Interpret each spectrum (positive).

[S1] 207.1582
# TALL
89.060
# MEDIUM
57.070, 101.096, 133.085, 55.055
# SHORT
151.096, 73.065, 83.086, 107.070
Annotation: Ion formula C10H23O4+; adduct and structure open. Confidence 1.00. Observed at 11.7 min.
Peak assignments: 55.055 C4H7+; 57.070 C4H9+; 73.065 C4H9O+; 83.086 C6H11+; 89.060 C4H9O2+; 101.096 C6H13O+; 133.085 C6H13O3+; 151.096 C6H15O4+

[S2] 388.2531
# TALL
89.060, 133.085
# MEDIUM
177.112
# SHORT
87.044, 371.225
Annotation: [M+NH4]+ of C16H34O9: Octaethylene glycol, OCCOCCOCCOCCOCCOCCOCCOCCO. Likely class: Organooxygen compounds. Confidence 0.91. Observed at 9.6 min.
Chance of each structure for C16H34O9 [M+NH4]+: Octaethylene glycol, OCCOCCOCCOCCOCCOCCOCCOCCO, p=91%; something else, p=9%
Peak assignments: 87.044 C4H7O2+; 89.060 C4H9O2+ (*CCOCCO); 133.085 C6H13O3+ (*CCOCCOCCO); 177.112 C8H17O4+ (*CCOCCOCCOCCO)

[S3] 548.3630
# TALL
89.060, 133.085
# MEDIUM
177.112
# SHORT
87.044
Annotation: C24H54NO12+; most likely C24H50O12 as [M+NH4]+. No structure assigned. Likely class: Organooxygen compounds. Confidence 0.94. Observed at 10.1 min.
Chance of each structure for C24H50O12 [M+NH4]+: CCOCCOCCOCCOCCOCCOCCOCCOCCOCCOCCOCCO (in silico), p=13%; something else, p=87%
Peak assignments: 87.044 C4H7O2+; 89.060 C4H9O2+; 133.085 C6H13O3+; 177.112 C8H17O4+

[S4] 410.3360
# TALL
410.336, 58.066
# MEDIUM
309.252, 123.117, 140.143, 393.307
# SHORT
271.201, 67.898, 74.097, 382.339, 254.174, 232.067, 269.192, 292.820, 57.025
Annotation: Ion formula C23H44N3O3+; adduct and structure open. Confidence 0.92. Observed at 11.9 min.
Chance of each structure for C23H43N3O3 [M+H]+: CC(C)CC(C=CCC(=O)NC1CC(C)(C)NC(C)(C)C1)NC(=O)OC(C)(C)C, p=34%; something else, p=66%
Peak assignments: 58.066 C3H8N+; 74.097 C4H12N+; 123.117 C9H15+; 140.143 C9H18N+; 254.174 C14H24NO3+; 271.201 C14H27N2O3+; 410.336 precursor

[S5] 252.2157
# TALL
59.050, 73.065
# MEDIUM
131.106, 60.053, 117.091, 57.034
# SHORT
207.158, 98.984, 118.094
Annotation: C12H30NO4+; most likely C12H26O4 as [M+NH4]+. No structure assigned. Likely class: Organooxygen compounds. Confidence 0.93. Observed at 10.5 min.
Peak assignments: 57.034 C3H5O+; 59.050 C3H7O+; 73.065 C4H9O+; 117.091 C6H13O2+; 131.106 C7H15O2+; 207.158 C10H23O4+

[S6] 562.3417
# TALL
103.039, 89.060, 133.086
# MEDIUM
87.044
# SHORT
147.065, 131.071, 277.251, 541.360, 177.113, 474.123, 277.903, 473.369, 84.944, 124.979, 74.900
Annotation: C24H52NO13+; most likely C24H48O13 as [M+NH4]+. No structure assigned. Likely class: Carboxylic acids and derivatives. Confidence 0.96. Observed at 10.3 min.
Chance of each structure for C24H48O13 [M+NH4]+: CCOC(=O)COCCOCCOCCOCCOCCOCCOCCOCCOCCOCCO (in silico), p=19%; COC(=O)CCOCCOCCOCCOCCOCCOCCOCCOCCOCCOCCO, p=3%; something else, p=78%
Peak assignments: 87.044 C4H7O2+; 89.060 C4H9O2+; 103.039 C4H7O3+; 131.071 C6H11O3+; 133.086 C6H13O3+; 147.065 C6H11O4+

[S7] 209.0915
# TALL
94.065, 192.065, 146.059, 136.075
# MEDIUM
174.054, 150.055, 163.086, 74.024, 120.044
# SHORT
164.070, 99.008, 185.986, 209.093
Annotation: C10H12N2O3, seen as [M+H]+. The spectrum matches Kynurenine, Nc1ccccc1C(=O)CC(N)C(=O)O (MSI level 2). Belongs to Organooxygen compounds. Observed at 7.3 min.
Peak assignments: 74.024 C2H4NO2+; 94.065 C6H8N+ (*c1ccccc1N); 99.008 C4H3O3+; 120.044 C7H6NO+ (*C(=O)c1ccccc1N); 136.075 C8H10NO+ (*CC(=O)c1ccccc1N); 146.059 C9H8NO+; 150.055 C8H8NO2+; 163.086 C9H11N2O+; 164.070 C9H10NO2+; 174.054 C10H8NO2+; 192.065 C10H10NO3+; 209.093 precursor

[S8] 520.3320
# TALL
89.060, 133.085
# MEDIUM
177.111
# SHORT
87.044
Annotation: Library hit: undecaethylene glycol; C22H46O12; [M+NH4]+; OCCOCCOCCOCCOCCOCCOCCOCCOCCOCCOCCO. Observed at 10.1 min.
Peak assignments: 87.044 C4H7O2+; 89.060 C4H9O2+ (*CCOCCO); 133.085 C6H13O3+ (*CCOCCOCCO); 177.111 C8H17O4+ (*CCOCCOCCOCCO)

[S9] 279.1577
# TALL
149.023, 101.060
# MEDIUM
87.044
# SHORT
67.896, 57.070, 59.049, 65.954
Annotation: C16H23O4+; most likely C16H22O4 as [M+H]+. No structure assigned. Confidence 0.93. Observed at 11.7 min.
Peak assignments: 57.070 C4H9+; 87.044 C4H7O2+; 101.060 C5H9O2+; 149.023 C8H5O3+

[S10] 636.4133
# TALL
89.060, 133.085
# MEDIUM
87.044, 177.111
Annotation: C28H62NO14+; most likely C28H58O14 as [M+NH4]+. No structure assigned. Likely class: Organooxygen compounds. Confidence 0.94. Observed at 10.5 min.
Chance of each structure for C28H58O14 [M+NH4]+: CCOCCOCCOCCOCCOCCOCCOCCOCCOCCOCCOCCOCCOCCO, p=19%; OCCOCCOCCOCCOCCOCCOCCCCOCCOCCOCCOCCOCCOCCO (in silico), p=13%; something else, p=68%
Peak assignments: 87.044 C4H7O2+; 89.060 C4H9O2+; 133.085 C6H13O3+; 177.111 C8H17O4+

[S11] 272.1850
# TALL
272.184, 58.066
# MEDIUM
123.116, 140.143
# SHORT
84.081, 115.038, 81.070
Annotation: C14H26NO4+; most likely C14H25NO4 as [M+H]+. No structure assigned. Likely class: Fatty Acyls. Confidence 0.98. Observed at 9.5 min.
Chance of each structure for C14H25NO4 [M+H]+: COC(=O)CCC(=O)OC1CC(C)(C)NC(C)(C)C1, p=25%; CC1(C)CC(OC(=O)CCCC(=O)O)CC(C)(C)N1, p=23%; CC(CC(=O)OC1CC(C)(C)NC(C)(C)C1)C(=O)O, p=4%; something else, p=48%
Peak assignments: 58.066 C3H8N+; 84.081 C5H10N+; 115.038 C5H7O3+; 123.116 C9H15+; 140.143 C9H18N+; 272.184 precursor

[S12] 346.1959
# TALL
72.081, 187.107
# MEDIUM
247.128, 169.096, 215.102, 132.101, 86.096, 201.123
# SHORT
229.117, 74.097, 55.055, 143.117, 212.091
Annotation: C15H28N3O6+; most likely C15H27N3O6 as [M+H]+. No structure assigned. Likely class: Polypeptides. Confidence 0.98. Observed at 9.5 min.
Chance of each structure for C15H27N3O6 [M+H]+: Val-Asp-Ile, CCC(C)C(NC(=O)C(CC(=O)O)NC(=O)C(N)C(C)C)C(=O)O, p=9%; Val-Asp-Leu, CC(C)CC(NC(=O)C(CC(=O)O)NC(=O)C(N)C(C)C)C(=O)O, p=7%; something else, p=84%
Peak assignments: 55.055 C4H7+; 72.081 C4H10N+; 74.097 C4H12N+; 86.096 C5H12N+; 132.101 C6H14NO2+; 169.096 C8H13N2O2+; 187.107 C8H15N2O3+; 201.123 C9H17N2O3+; 215.102 C9H15N2O4+; 229.117 C10H17N2O4+; 247.128 C10H19N2O5+

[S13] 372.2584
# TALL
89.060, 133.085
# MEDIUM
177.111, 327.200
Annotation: C16H38NO8+; most likely C16H34O8 as [M+NH4]+. No structure assigned. Likely class: Organooxygen compounds. Confidence 0.95. Observed at 9.2 min.
Chance of each structure for C16H34O8 [M+NH4]+: CCOCCOCCOCCOCCOCCOCCOCCO, p=20%; something else, p=80%
Peak assignments: 89.060 C4H9O2+; 133.085 C6H13O3+; 177.111 C8H17O4+; 327.200 C14H31O8+

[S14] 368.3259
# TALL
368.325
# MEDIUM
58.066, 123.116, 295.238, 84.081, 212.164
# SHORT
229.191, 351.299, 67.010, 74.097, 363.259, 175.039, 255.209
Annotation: C21H42N3O2+; most likely C21H41N3O2 as [M+H]+. No structure assigned. Confidence 0.98. Observed at 11.5 min.
Peak assignments: 58.066 C3H8N+; 74.097 C4H12N+; 84.081 C5H10N+; 123.116 C9H15+; 212.164 C12H22NO2+; 229.191 C12H25N2O2+; 295.238 C17H31N2O2+; 351.299 C21H39N2O2+; 368.325 precursor

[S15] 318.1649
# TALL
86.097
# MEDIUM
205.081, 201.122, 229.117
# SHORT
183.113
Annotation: C13H24N3O6+; most likely C13H23N3O6 as [M+H]+. No structure assigned. Likely class: Polypeptides. Confidence 0.98. Observed at 3.4 min.
Chance of each structure for C13H23N3O6 [M+H]+: Ile-Asp-Ala, CCC(C)C(N)C(=O)NC(CC(=O)O)C(=O)NC(C)C(=O)O, p=43%; Leu-Asp-Ala, CC(C)CC(N)C(=O)NC(CC(=O)O)C(=O)NC(C)C(=O)O, p=9%; something else, p=48%
Peak assignments: 86.097 C5H12N+; 183.113 C9H15N2O2+; 205.081 C7H13N2O5+; 229.117 C10H17N2O4+

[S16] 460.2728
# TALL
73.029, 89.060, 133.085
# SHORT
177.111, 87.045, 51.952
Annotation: C19H42NO11+; most likely C19H38O11 as [M+NH4]+. No structure assigned. Likely class: Carboxylic acids and derivatives. Confidence 0.96. Observed at 10.5 min.
Chance of each structure for C19H38O11 [M+NH4]+: O=COCCOCCOCCOCCOCCOCCOCCOCCOCCO (in silico), p=21%; something else, p=79%
Peak assignments: 73.029 C3H5O2+; 89.060 C4H9O2+; 133.085 C6H13O3+; 177.111 C8H17O4+

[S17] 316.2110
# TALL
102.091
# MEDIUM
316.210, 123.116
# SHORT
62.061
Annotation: C16H30NO5+; most likely C16H29NO5 as [M+H]+. No structure assigned. Confidence 0.90. Observed at 9.4 min.
Chance of each structure for C16H29NO5 [M+H]+: COC(=O)CCC(=O)OCCN1C(C)(C)CC(O)CC1(C)C, p=11%; CC1(C)CC(OC(=O)CCCC(=O)O)CC(C)(C)N1CCO (in silico), p=3%; COC(=O)CCC(=O)OC1CC(C)(C)N(CCO)C(C)(C)C1 (in silico), p=3%; something else, p=83%
Peak assignments: 62.061 C2H8NO+; 102.091 C5H12NO+; 123.116 C9H15+; 316.210 precursor

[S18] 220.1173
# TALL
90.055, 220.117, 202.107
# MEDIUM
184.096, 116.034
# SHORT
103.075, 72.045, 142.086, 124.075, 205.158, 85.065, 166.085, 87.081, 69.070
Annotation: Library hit: pantothenic acid; C9H17NO5; [M+H]+; O=C(NCCC(=O)O)C(O)C(C)(C)CO. Class: Organooxygen compounds. Observed at 3.5 min.
Peak assignments: 69.070 C5H9+; 72.045 C3H6NO+; 85.065 C5H9O+; 87.081 C5H11O+; 90.055 C3H8NO2+; 103.075 C5H11O2+ (*C(O)C(C)(C)CO); 116.034 C4H6NO3+ (*C(=O)NCCC(=O)O); 124.075 C7H10NO+; 142.086 C7H12NO2+; 166.085 C9H12NO2+; 184.096 C9H14NO3+; 202.107 C9H16NO4+; 220.117 precursor

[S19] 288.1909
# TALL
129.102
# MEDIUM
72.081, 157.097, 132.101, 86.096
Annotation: C13H26N3O4+; most likely C13H25N3O4 as [M+H]+. No structure assigned. Likely class: Carboxylic acids and derivatives. Confidence 1.00. Observed at 9.5 min.
Chance of each structure for C13H25N3O4 [M+H]+: Gly-Val-Leu, CC(C)CC(NC(=O)C(NC(=O)CN)C(C)C)C(=O)O, p=32%; Gly-Val-Ile, CCC(C)C(NC(=O)C(NC(=O)CN)C(C)C)C(=O)O, p=7%; something else, p=61%
Peak assignments: 72.081 C4H10N+; 86.096 C5H12N+; 129.102 C6H13N2O+; 132.101 C6H14NO2+; 157.097 C7H13N2O2+

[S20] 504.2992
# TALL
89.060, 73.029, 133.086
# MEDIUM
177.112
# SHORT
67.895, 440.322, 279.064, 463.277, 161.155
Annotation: C21H46NO12+; most likely C21H42O12 as [M+NH4]+. No structure assigned. Likely class: Carboxylic acids and derivatives. Confidence 0.93. Observed at 10.8 min.
Peak assignments: 73.029 C3H5O2+; 89.060 C4H9O2+; 133.086 C6H13O3+; 177.112 C8H17O4+

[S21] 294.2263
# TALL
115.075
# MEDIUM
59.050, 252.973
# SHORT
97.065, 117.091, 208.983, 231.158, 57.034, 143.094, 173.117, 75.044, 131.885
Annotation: C14H32NO5+; most likely C14H28O5 as [M+NH4]+. No structure assigned. Confidence 0.95. Observed at 10.6 min.
Peak assignments: 57.034 C3H5O+; 59.050 C3H7O+; 97.065 C6H9O+; 115.075 C6H11O2+; 117.091 C6H13O2+; 231.158 C12H23O4+

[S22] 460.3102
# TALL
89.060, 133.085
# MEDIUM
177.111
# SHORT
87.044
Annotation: C20H46NO10+; most likely C20H42O10 as [M+NH4]+. No structure assigned. Confidence 0.98. Observed at 9.7 min.
Chance of each structure for C20H42O10 [M+NH4]+: OCCOCCOCCOCCOCCCCOCCOCCOCCOCCO, p=48%; PEG-10EO, CCOCCOCCOCCOCCOCCOCCOCCOCCOCCO, p=8%; something else, p=44%
Peak assignments: 89.060 C4H9O2+; 133.085 C6H13O3+; 177.111 C8H17O4+

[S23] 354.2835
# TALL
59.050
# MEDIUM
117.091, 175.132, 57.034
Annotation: C17H40NO6+; most likely C17H36O6 as [M+NH4]+. No structure assigned. Confidence 0.97. Observed at 11.9 min.
Chance of each structure for C17H36O6 [M+NH4]+: CCOCC(C)OCC(C)OCC(C)OCC(C)OCC(C)O, p=46%; CCOC(C)COC(C)COC(C)COC(C)COC(C)CO, p=29%; something else, p=25%
Peak assignments: 57.034 C3H5O+; 59.050 C3H7O+; 117.091 C6H13O2+; 175.132 C9H19O3+

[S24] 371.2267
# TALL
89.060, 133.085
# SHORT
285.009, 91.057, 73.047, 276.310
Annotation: [M+H]+ of C16H34O9: Octaethylene glycol, OCCOCCOCCOCCOCCOCCOCCOCCO. Likely class: Organooxygen compounds. Confidence 0.90. Observed at 9.5 min.
Chance of each structure for C16H34O9 [M+H]+: Octaethylene glycol, OCCOCCOCCOCCOCCOCCOCCOCCO, p=90%; something else, p=10%
Peak assignments: 89.060 C4H9O2+ (*CCOCCO); 133.085 C6H13O3+ (*CCOCCOCCO)

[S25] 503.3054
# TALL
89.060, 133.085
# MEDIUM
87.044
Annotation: [M+H]+ of undecaethylene glycol (C22H46O12); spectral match. OCCOCCOCCOCCOCCOCCOCCOCCOCCOCCOCCO. Observed at 10.2 min.
Peak assignments: 87.044 C4H7O2+; 89.060 C4H9O2+ (*CCOCCO); 133.085 C6H13O3+ (*CCOCCOCCO)

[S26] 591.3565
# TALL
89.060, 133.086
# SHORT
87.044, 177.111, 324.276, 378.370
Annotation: [M+H]+ of C26H54O14: HO-PEG13-OH, OCCOCCOCCOCCOCCOCCOCCOCCOCCOCCOCCOCCOCCO. Likely class: Organooxygen compounds. Confidence 0.96. Observed at 10.5 min.
Chance of each structure for C26H54O14 [M+H]+: HO-PEG13-OH, OCCOCCOCCOCCOCCOCCOCCOCCOCCOCCOCCOCCOCCO, p=96%; something else, p=4%
Peak assignments: 87.044 C4H7O2+; 89.060 C4H9O2+ (*CCOCCO); 133.086 C6H13O3+ (*CCOCCOCCO); 177.111 C8H17O4+ (*CCOCCOCCOCCO)

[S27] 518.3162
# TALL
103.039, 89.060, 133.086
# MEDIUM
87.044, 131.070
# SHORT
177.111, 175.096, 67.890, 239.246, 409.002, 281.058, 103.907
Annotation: C22H48NO12+; most likely C22H44O12 as [M+NH4]+. No structure assigned. Likely class: Carboxylic acids and derivatives. Confidence 0.91. Observed at 10.1 min.
Chance of each structure for C22H44O12 [M+NH4]+: CCOC(=O)COCCOCCOCCOCCOCCOCCOCCOCCOCCO (in silico), p=20%; COC(=O)CCOCCOCCOCCOCCOCCOCCOCCOCCOCCO, p=3%; something else, p=77%
Peak assignments: 87.044 C4H7O2+; 89.060 C4H9O2+; 103.039 C4H7O3+; 131.070 C6H11O3+; 133.086 C6H13O3+; 175.096 C8H15O4+; 177.111 C8H17O4+

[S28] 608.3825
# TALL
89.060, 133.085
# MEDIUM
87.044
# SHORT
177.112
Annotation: [M+NH4]+ of C26H54O14: HO-PEG13-OH, OCCOCCOCCOCCOCCOCCOCCOCCOCCOCCOCCOCCOCCO. Likely class: Organooxygen compounds. Confidence 0.97. Observed at 10.5 min.
Chance of each structure for C26H54O14 [M+NH4]+: HO-PEG13-OH, OCCOCCOCCOCCOCCOCCOCCOCCOCCOCCOCCOCCOCCO, p=97%; something else, p=3%
Peak assignments: 87.044 C4H7O2+; 89.060 C4H9O2+ (*CCOCCO); 133.085 C6H13O3+ (*CCOCCOCCO); 177.112 C8H17O4+ (*CCOCCOCCOCCO)

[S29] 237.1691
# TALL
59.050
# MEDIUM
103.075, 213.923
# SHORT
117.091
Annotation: C11H25O5+; most likely C11H24O5 as [M+H]+. No structure assigned. Confidence 0.98. Observed at 9.9 min.
Peak assignments: 59.050 C3H7O+; 103.075 C5H11O2+

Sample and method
Species: Lentibacter algarum
Acquired on: Q Exactive Plus
Preparation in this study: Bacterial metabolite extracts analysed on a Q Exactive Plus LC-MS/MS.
Sample metadata: setting: Wadden Sea isolate; material: bacterial metabolite extract
Title: microbeMASST submission MPI Bremen
MassIVE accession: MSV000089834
